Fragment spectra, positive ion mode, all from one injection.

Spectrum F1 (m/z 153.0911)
- 55.0184/11 [C3H3O+ loss of C6H10O]
- 55.0548/21 [C4H7+ loss of C5H6O2]
- 67.0546/15 [C5H7+ loss of C4H6O2]
- 69.0702/5 [C5H9+ loss of C4H4O2]
- 79.0544/88 [C6H7+ loss of C3H6O2]
- 81.0701/27 [C6H9+ loss of C3H4O2]
- 83.0857/6 [C6H11+ loss of C3H2O2]
- 85.0285/5 [C4H5O2+ loss of C5H8]
- 91.0542/15 [C7H7+ loss of C2H6O2]
- 93.0699/63 [C7H9+ loss of C2H4O2]
- 97.1012/15 [C7H13+ loss of C2O2]
- 107.0855/93 [C8H11+ loss of CH2O2]
- 109.0648/10 [C7H9O+ loss of C2H4O]
- 111.0805/57 [C7H11O+ loss of C2H2O]
- 117.0699/11 [C9H9+ loss of 2 H2O]
- 125.0961/100 [C8H13O+ loss of CO]
- 135.0804/51 [C9H11O+ loss of H2O]
- 153.0910/54 [C9H13O2+ (precursor)]
ID: The ion is C9H13O2+. Eluted at 329 s.

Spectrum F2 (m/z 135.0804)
- 55.0184/23 [C3H3O+ loss of C6H8]
- 67.0546/4 [C5H7+ loss of C4H4O]
- 79.0544/83 [C6H7+ loss of C3H4O]
- 91.0543/13 [C7H7+ loss of C2H4O]
- 93.0700/13 [C7H9+ loss of C2H2O]
- 105.0700/4 [C8H9+ loss of CH2O]
- 107.0492/4 [C7H7O+ loss of C2H4]
- 107.0856/28 [C8H11+ loss of CO]
- 117.0699/13 [C9H9+ loss of H2O]
- 135.0804/100 [C9H11O+ (precursor)]
ID: The ion is C9H11O+. May be an in-source fragment of F1. Eluted at 329 s.

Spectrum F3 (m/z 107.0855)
- 79.0544/100 [C6H7+ loss of C2H4]
- 91.0543/35 [C7H7+ loss of CH4]
- 105.0699/13
- 107.0855/41 [C8H11+ (precursor)]
ID: The ion is C8H11+. Eluted at 330 s.

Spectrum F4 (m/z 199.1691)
- 55.0548/24 [C4H7+]
- 57.0704/6 [C4H9+]
- 67.0546/6 [C5H7+]
- 69.0339/6 [C4H5O+]
- 69.0703/6 [C5H9+]
- 81.0700/7 [C6H9+]
- 83.0857/29 [C6H11+]
- 97.1012/88 [C7H13+]
- 107.0856/12 [C8H11+ loss of C4H12O2]
- 125.0961/100 [C8H13O+ loss of C4H10O]
- 143.1068/29 [C8H15O2+ loss of C4H8]
ID: C12H23O2+; most likely C12H22O2 as [M+H]+. No structure assigned. Eluted at 330 s.

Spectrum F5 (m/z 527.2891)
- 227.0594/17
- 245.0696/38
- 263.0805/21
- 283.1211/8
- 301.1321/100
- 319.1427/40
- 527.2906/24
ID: No confident match or formula. Eluted at 330 s.

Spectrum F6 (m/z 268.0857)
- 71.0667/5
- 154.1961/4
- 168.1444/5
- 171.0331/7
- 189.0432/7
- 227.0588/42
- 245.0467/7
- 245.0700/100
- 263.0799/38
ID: No confident match or formula. Eluted at 332 s.

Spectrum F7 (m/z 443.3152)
- 55.0547/10 [C4H7+]
- 57.0704/19 [C4H9+]
- 67.0546/17 [C5H7+]
- 69.0703/100 [C5H9+]
- 81.0701/43 [C6H9+]
- 83.0856/27 [C6H11+]
- 95.0856/27 [C7H11+]
- 109.1012/14 [C8H13+]
- 123.1171/25 [C9H15+]
- 173.0958/9 [C12H13O+]
- 187.1111/6 [C13H15O+]
- 191.1065/6 [C12H15O2+]
- 197.1331/6 [C15H17+]
- 315.2314/56 [C21H31O2+]
- 341.2479/7 [C23H33O2+]
- 397.3105/8 [C27H41O2+ loss of CH2O2]
- 425.3047/12 [C28H41O3+ loss of H2O]
- 443.3147/44 [C28H43O4+ (precursor)]
ID: The ion is C28H43O4+. Eluted at 334 s.

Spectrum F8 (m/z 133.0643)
- 79.0544/20 [C6H7+ loss of C3H2O]
- 91.0544/7 [C7H7+ loss of C2H2O]
- 92.0575/4
- 95.0491/4 [C6H7O+ loss of C3H2]
- 103.0539/9 [C8H7+ loss of CH2O]
- 105.0699/81 [C8H9+ loss of CO]
- 123.0804/25
- 133.0647/100 [C9H9O+ (precursor)]
ID: The ion is C9H9O+. Likely class: Benzene and substituted derivatives. Eluted at 334 s.

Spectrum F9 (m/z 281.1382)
- 55.0547/5 [C4H7+]
- 57.0340/17 [C3H5O+]
- 61.0288/12 [C2H5O2+]
- 69.0338/39 [C4H5O+]
- 81.0337/5 [C5H5O+]
- 83.0493/16 [C5H7O+]
- 85.0285/15 [C4H5O2+]
- 91.0391/11 [C3H7O3+]
- 107.0855/46 [C8H11+]
- 111.0440/11 [C6H7O2+]
- 119.0856/8 [C9H11+]
- 129.0545/10 [C6H9O3+]
- 135.0804/100 [C9H11O+]
- 147.0651/9 [C6H11O4+]
ID: The ion is C15H21O5+. Eluted at 336 s.
Candidates for C15H22O6 [M+H-H2O]+, with the chance of each: Cc1ccc(C2OC(CO)C(O)C(C(O)CO)O2)cc1C 0.27 | Cc1ccc(C2OCC(O)C(C(O)C(O)CO)O2)cc1C 0.09 | Cc1ccc(C2OCC(O)C(C(O)C(O)CO)O2)c(C)c1 0.07 | something else 0.57

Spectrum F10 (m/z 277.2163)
- 55.0548/9 [C4H7+]
- 67.0546/18 [C5H7+]
- 69.0702/12 [C5H9+]
- 79.0544/16 [C6H7+]
- 81.0701/25 [C6H9+]
- 83.0857/10 [C6H11+]
- 93.0700/42 [C7H9+]
- 95.0856/21 [C7H11+]
- 105.0701/11 [C8H9+]
- 107.0856/27 [C8H11+]
- 109.1012/12 [C8H13+]
- 119.0856/10 [C9H11+]
- 121.1012/22 [C9H13+]
- 135.1168/27 [C10H15+]
- 147.1164/10 [C11H15+]
- 149.1329/15 [C11H17+]
- 259.2059/10 [C18H27O+ loss of H2O]
- 277.2165/100 [C18H29O2+ (precursor)]
ID: The ion is C18H29O2+. Eluted at 338 s.

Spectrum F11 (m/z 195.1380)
- 67.0547/56 [C5H7+]
- 79.0546/40 [C6H7+]
- 81.0701/92 [C6H9+]
- 89.0597/27
- 91.0542/23 [C7H7+]
- 93.0700/100 [C7H9+]
- 95.0491/86 [C6H7O+]
- 95.0856/66 [C7H11+]
- 107.0856/38 [C8H11+ loss of C4H8O2]
- 133.1013/24 [C10H13+ loss of C2H6O2]
- 135.0443/31
- 135.1168/62 [C10H15+ loss of C2H4O2]
- 136.0475/73
- 149.1323/34 [C11H17+ loss of CH2O2]
- 159.1174/40 [C12H15+ loss of 2 H2O]
- 167.0704/73
- 177.1272/35 [C12H17O+ loss of H2O]
- 195.1382/69 [C12H19O2+ (precursor)]
ID: The ion is C12H19O2+. Eluted at 338 s.

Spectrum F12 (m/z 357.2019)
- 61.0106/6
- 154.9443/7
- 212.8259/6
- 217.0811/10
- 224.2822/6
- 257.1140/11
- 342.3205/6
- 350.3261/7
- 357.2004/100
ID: Unassigned. Eluted at 339 s.

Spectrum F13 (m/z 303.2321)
- 61.0814/7
- 69.0706/8 [C5H9+]
- 75.9192/6
- 75.9273/6
- 81.0701/12 [C6H9+]
- 95.0855/8 [C7H11+]
- 103.8582/8
- 124.8648/7
- 127.9464/7
- 145.1014/9 [C11H13+]
- 159.1172/27 [C12H15+]
- 173.1330/12 [C13H17+]
- 207.1737/9 [C14H23O+ loss of C6H8O]
- 219.1739/9 [C15H23O+ loss of C5H8O]
- 249.8600/7
- 257.2262/15 [C19H29+ loss of CH2O2]
- 275.2370/100 [C19H31O+ loss of CO]
- 303.2324/41 [C20H31O2+ (precursor)]
ID: The ion is C20H31O2+. Eluted at 342 s.

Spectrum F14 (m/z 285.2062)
- 55.0547/19 [C4H7+]
- 67.0546/13 [C5H7+]
- 81.0701/7 [C6H9+]
- 83.0857/23 [C6H11+]
- 93.0698/7 [C7H9+]
- 97.1013/65 [C7H13+]
- 107.0855/23 [C8H11+]
- 109.1012/9 [C8H13+]
- 125.0961/100 [C8H13O+]
- 135.0805/15 [C9H11O+]
- 143.1065/14 [C8H15O2+]
- 153.0912/17 [C9H13O2+]
- 171.1020/20 [C9H15O3+]
- 189.1120/66 [C9H17O4+ loss of C7H12]
- 193.1223/9
- 245.1745/13 [C13H25O4+ loss of C3H4]
- 267.1747/9
- 285.2097/45
ID: The ion is C16H29O4+. Eluted at 348 s.

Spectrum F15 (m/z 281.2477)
- 55.0547/45 [C4H7+]
- 57.0704/55 [C4H9+]
- 67.0546/43 [C5H7+]
- 69.0703/100 [C5H9+]
- 81.0702/77 [C6H9+]
- 83.0857/71 [C6H11+]
- 85.1011/24 [C6H13+]
- 93.0697/25 [C7H9+]
- 95.0856/80 [C7H11+]
- 97.1012/46 [C7H13+]
- 107.0854/31 [C8H11+]
- 109.1013/54 [C8H13+]
- 111.1168/29 [C8H15+]
- 121.1011/24 [C9H13+]
- 123.1164/23 [C9H15+]
- 133.0647/22
- 135.1167/26 [C10H15+]
- 245.2259/23 [C18H29+ loss of 2 H2O]
ID: The ion is C18H33O2+. Likely class: Fatty Acyls. Eluted at 352 s.

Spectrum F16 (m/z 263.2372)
- 57.0704/19 [C4H9+]
- 67.0546/30 [C5H7+]
- 79.0545/15 [C6H7+]
- 81.0701/68 [C6H9+]
- 93.0700/16 [C7H9+]
- 95.0855/52 [C7H11+]
- 109.1011/37 [C8H13+]
- 119.0857/23 [C9H11+]
- 121.1011/28 [C9H13+]
- 123.1171/19 [C9H15+]
- 133.1012/29 [C10H13+]
- 135.1166/23 [C10H15+]
- 147.1168/22 [C11H15+]
- 149.1328/16 [C11H17+]
- 161.1328/21 [C12H17+]
- 163.1483/16 [C12H19+]
- 245.2270/70 [C18H29+ loss of H2O]
- 263.2373/100 [C18H31O+ (precursor)]
ID: The ion is C18H31O+. Eluted at 352 s.

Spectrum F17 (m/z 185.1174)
- 55.0547/38 [C4H7+]
- 57.0704/11 [C4H9+]
- 67.0546/22 [C5H7+]
- 69.0702/100 [C5H9+]
- 79.0544/26 [C6H7+]
- 81.0700/52 [C6H9+]
- 83.0493/17 [C5H7O+]
- 84.9599/28
- 93.0699/74 [C7H9+ loss of C3H8O3]
- 95.0857/36 [C7H11+ loss of C3H6O3]
- 97.0648/28 [C6H9O+ loss of C4H8O2]
- 97.1012/57 [C7H13+ loss of C3H4O3]
- 101.0597/9 [C5H9O2+ loss of C5H8O]
- 107.0853/14 [C8H11+ loss of C2H6O3]
- 111.1170/11 [C8H15+ loss of C2H2O3]
- 121.1012/77 [C9H13+ loss of CH2O2 + H2O]
- 139.1125/28 [C9H15O+ loss of CH2O2]
- 157.1011/9
ID: C10H17O3+; most likely C10H16O3 as [M+H]+. No structure assigned. Eluted at 353 s.
Candidates, with the chance of each: Sebacic acid, O=C(O)CCCCCCCCC(=O)O as [M+H-H2O]+ 0.18 | oxacycloundecane-2,11-dione, O=C1CCCCCCCCC(=O)O1 as [M+H]+ 0.03 | something else 0.79

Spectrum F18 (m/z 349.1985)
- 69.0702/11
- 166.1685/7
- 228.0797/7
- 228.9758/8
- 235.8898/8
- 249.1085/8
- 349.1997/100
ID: Unknown. Eluted at 355 s.

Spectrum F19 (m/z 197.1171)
- 67.0546/25 [C5H7+]
- 69.0702/7 [C5H9+]
- 79.0544/7 [C6H7+]
- 81.0336/12 [C5H5O+]
- 81.0700/20 [C6H9+]
- 83.0494/7 [C5H7O+]
- 83.0856/6 [C6H11+]
- 91.0542/43 [C7H7+]
- 93.0698/10 [C7H9+]
- 95.0491/8 [C6H7O+]
- 105.0699/29 [C8H9+ loss of C3H8O3]
- 107.0855/21 [C8H11+ loss of C3H6O3]
- 109.1012/36 [C8H13+ loss of C3H4O3]
- 119.0856/10 [C9H11+ loss of C2H6O3]
- 133.1011/100 [C10H13+ loss of CH2O2 + H2O]
- 143.0854/10 [C11H11+ loss of 3 H2O]
- 151.1117/34 [C10H15O+ loss of CH2O2]
- 161.0959/21 [C11H13O+ loss of 2 H2O]
ID: The ion is C11H17O3+. Eluted at 356 s.

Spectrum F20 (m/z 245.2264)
- 67.0546/13 [C5H7+]
- 81.0700/20 [C6H9+]
- 91.0542/21 [C7H7+]
- 93.0699/15 [C7H9+]
- 95.0855/22 [C7H11+]
- 105.0699/21 [C8H9+]
- 107.0855/14 [C8H11+]
- 109.1012/12 [C8H13+]
- 119.0855/31 [C9H11+]
- 121.1012/18 [C9H13+]
- 133.1011/42 [C10H13+]
- 135.1167/12 [C10H15+]
- 147.1168/32 [C11H15+ loss of C7H14]
- 161.1324/27 [C12H17+ loss of C6H12]
- 163.1481/13 [C12H19+ loss of C6H10]
- 175.1481/20 [C13H19+ loss of C5H10]
- 189.1637/13 [C14H21+ loss of C4H8]
- 245.2264/100 [C18H29+ (precursor)]
ID: The ion is C18H29+. Eluted at 358 s.

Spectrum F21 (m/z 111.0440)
- 55.0184/8 [C3H3O+ loss of C3H4O]
- 55.0547/100 [C4H7+ loss of C2O2]
- 67.0546/5 [C5H7+ loss of CO2]
- 69.0702/15
- 83.0492/85 [C5H7O+ loss of CO]
- 111.0440/8 [C6H7O2+ (precursor)]
ID: The ion is C6H7O2+. May be an in-source fragment. Eluted at 359 s.

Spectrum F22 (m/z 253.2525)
- 55.0547/12 [C4H7+]
- 57.0703/83 [C4H9+]
- 67.0546/31 [C5H7+]
- 69.0702/17 [C5H9+]
- 71.0858/100 [C5H11+]
- 81.0700/77 [C6H9+]
- 83.0856/17 [C6H11+]
- 85.1013/27 [C6H13+]
- 95.0855/66 [C7H11+]
- 97.1012/18 [C7H13+]
- 109.1012/31 [C8H13+]
- 111.1168/8 [C8H15+]
- 123.1168/30 [C9H15+]
- 137.1325/11 [C10H17+]
- 141.1273/42 [C9H17O+]
- 155.1430/28 [C10H19O+ loss of C7H14]
- 235.2420/8 [C17H31+ loss of H2O]
- 253.2526/32 [C17H33O+ (precursor)]
ID: The ion is C17H33O+. Likely class: Fatty Acyls. Eluted at 359 s.

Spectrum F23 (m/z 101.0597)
- 55.0547/100 [C4H7+ loss of CH2O2]
- 59.0496/30 [C3H7O+ loss of C2H2O]
- 83.0492/17 [C5H7O+ loss of H2O]
- 101.0596/32 [C5H9O2+ (precursor)]
ID: The ion is C5H9O2+. Likely class: Lactones. May be an in-source fragment. Eluted at 360 s.

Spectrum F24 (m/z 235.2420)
- 55.0547/9 [C4H7+]
- 57.0704/7 [C4H9+]
- 67.0546/57 [C5H7+]
- 69.0703/15 [C5H9+]
- 81.0701/92 [C6H9+]
- 83.0857/14 [C6H11+]
- 95.0855/100 [C7H11+]
- 97.1011/18 [C7H13+]
- 109.1012/80 [C8H13+]
- 123.1168/28 [C9H15+]
- 137.1324/13 [C10H17+ loss of C7H14]
- 235.2417/27 [C17H31+ (precursor)]
ID: The ion is C17H31+. Eluted at 361 s.
Candidates, with the chance of each: heptadeca-8,10-dien-7-ol, CCCCCCC=CC=CC(O)CCCCCC as [M+H-H2O]+ 0.07 | heptadeca-9,11-dien-8-ol, CCCCCC=CC=CC(O)CCCCCCC as [M+H-H2O]+ 0.07 | heptadeca-7,9-dien-6-ol, CCCCCCCC=CC=CC(O)CCCCC as [M+H-H2O]+ 0.07 | 3Z,6Z,9Z-Heptadecatriene, CCC=CCC=CCC=CCCCCCCC as [M+H]+ 0.07 | something else 0.72

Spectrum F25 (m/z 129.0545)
- 55.0547/100 [C4H7+ loss of C2H2O3]
- 59.0496/21 [C3H7O+ loss of C3H2O2]
- 83.0493/39 [C5H7O+ loss of CH2O2]
- 101.0597/29 [C5H9O2+ loss of CO]
- 111.0440/8 [C6H7O2+ loss of H2O]
ID: The ion is C6H9O3+. Likely class: Lactones. Eluted at 361 s.

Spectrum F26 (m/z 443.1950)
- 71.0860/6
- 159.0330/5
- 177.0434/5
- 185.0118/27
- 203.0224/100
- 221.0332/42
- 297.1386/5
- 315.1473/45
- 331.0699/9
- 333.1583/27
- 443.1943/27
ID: Not annotated. Eluted at 362 s.

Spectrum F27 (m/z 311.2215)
- 67.0546/4 [C5H7+]
- 71.0859/12 [C5H11+]
- 95.0855/4 [C7H11+]
- 97.1010/5 [C7H13+]
- 99.0804/9 [C6H11O+]
- 125.0960/6 [C8H13O+]
- 275.2006/6 [C18H27O2+ loss of 2 H2O]
- 293.2114/100 [C18H29O3+ loss of H2O]
ID: The ion is C18H31O4+. Eluted at 364 s.

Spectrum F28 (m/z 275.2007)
- 67.0545/3 [C5H7+]
- 69.0702/3 [C5H9+]
- 71.0858/3 [C5H11+]
- 79.0543/3 [C6H7+]
- 81.0700/6 [C6H9+]
- 91.0541/7 [C7H7+]
- 93.0700/6 [C7H9+]
- 95.0855/4 [C7H11+]
- 105.0700/14 [C8H9+]
- 119.0856/7 [C9H11+]
- 131.0857/7 [C10H11+]
- 133.1013/16 [C10H13+]
- 145.1010/8 [C11H13+]
- 147.1168/12 [C11H15+]
- 161.1322/3 [C12H17+]
- 177.1271/5 [C12H17O+ loss of C6H10O]
- 257.1894/6 [C18H25O+ loss of H2O]
- 275.2005/100 [C18H27O2+ (precursor)]
ID: The ion is C18H27O2+. Likely class: Fatty Acyls. Eluted at 364 s.
Candidates for C18H28O3 [M+H-H2O]+, with the chance of each: FA 18:4+1O, CCC=CCC1C(=O)C=CC1CCCCCCCC(=O)O 0.12 | 10-OPDA, CCC=CCC1C=CC(=O)C1CCCCCCCC(=O)O 0.03 | something else 0.85

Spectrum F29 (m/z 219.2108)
- 55.0546/10 [C4H7+]
- 57.0704/18 [C4H9+]
- 69.0702/41 [C5H9+]
- 81.0700/13 [C6H9+]
- 83.0856/22 [C6H11+]
- 93.0698/27 [C7H9+]
- 95.0855/22 [C7H11+]
- 97.1011/12 [C7H13+]
- 107.0855/75 [C8H11+]
- 109.1011/24 [C8H13+]
- 121.1012/89 [C9H13+ loss of C7H14]
- 123.1169/18 [C9H15+ loss of C7H12]
- 135.1167/53 [C10H15+ loss of C6H12]
- 137.1329/13 [C10H17+ loss of C6H10]
- 149.1324/47 [C11H17+ loss of C5H10]
- 163.1481/70 [C12H19+ loss of C4H8]
- 177.1636/17 [C13H21+ loss of C3H6]
- 219.2106/100 [C16H27+ (precursor)]
ID: The ion is C16H27+. Eluted at 369 s.

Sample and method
Source given for the study: environmental samples
Acquired on: Q Exactive
Preparation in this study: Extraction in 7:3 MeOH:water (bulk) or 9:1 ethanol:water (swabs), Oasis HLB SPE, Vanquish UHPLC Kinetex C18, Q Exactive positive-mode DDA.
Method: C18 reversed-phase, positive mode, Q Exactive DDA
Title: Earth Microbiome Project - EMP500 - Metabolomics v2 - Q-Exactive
